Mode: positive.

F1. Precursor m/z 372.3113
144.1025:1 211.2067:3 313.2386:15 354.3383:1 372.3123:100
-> Ion formula C21H42NO4+; adduct and structure open. Estimated probability 1.00. Retention 6.1 min.
Peak formulas, by exact mass: 372.3123 C21H42NO4+ precursor | 313.2386 C18H33O4+ loss of C3H9N | 211.2067 C14H27O+ | 144.1025 C7H14NO2+

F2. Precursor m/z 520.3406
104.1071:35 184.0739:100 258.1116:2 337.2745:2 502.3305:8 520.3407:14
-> lysophosphatidylcholine; LPC 18:2; C26H50NO7P; [M+H]+. Double-bond position and branching are not determined. Retention 7.2 min.
Peak formulas, by exact mass: 520.3407 C26H51NO7P+ precursor | 502.3305 C26H49NO6P+ loss of H2O | 184.0739 C5H15NO4P+ | 104.1071 C5H14NO+

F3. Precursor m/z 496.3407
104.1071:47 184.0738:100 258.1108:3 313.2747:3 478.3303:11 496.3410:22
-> Fragments are those of a lysophosphatidylcholine. Mass fits LPC 16:0, C24H50NO7P, as [M+H]+. Retention 7.8 min.
Peak formulas, by exact mass: 496.3410 C24H51NO7P+ precursor | 478.3303 C24H49NO6P+ loss of H2O | 184.0738 C5H15NO4P+ | 104.1071 C5H14NO+

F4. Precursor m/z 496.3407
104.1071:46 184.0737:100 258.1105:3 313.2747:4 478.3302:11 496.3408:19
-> Fragments are those of a lysophosphatidylcholine. Mass fits LPC 16:0, C24H50NO7P, as [M+H]+. Retention 7.9 min.
Peak formulas, by exact mass: 496.3408 C24H51NO7P+ precursor | 478.3302 C24H49NO6P+ loss of H2O | 184.0737 C5H15NO4P+ | 104.1071 C5H14NO+

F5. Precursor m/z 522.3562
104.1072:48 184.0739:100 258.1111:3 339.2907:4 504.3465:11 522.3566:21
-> Lipid: LPC 18:1 (C26H52NO7P, [M+H]+). The chain is known only by its carbons and double bonds. Retention 8.1 min.
Peak formulas, by exact mass: 522.3566 C26H53NO7P+ precursor | 504.3465 C26H51NO6P+ loss of H2O | 184.0739 C5H15NO4P+ | 104.1072 C5H14NO+

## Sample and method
Organism: Homo sapiens
Acquired on: LTQ Orbitrap Velos
Material: cultured cells (lipid extract)
Treatment: vehicle (DMSO)
Time: 72 h
Method: positive ion mode lipidomics, LC-MS/MS
Strain: Huh7 cell line
Study: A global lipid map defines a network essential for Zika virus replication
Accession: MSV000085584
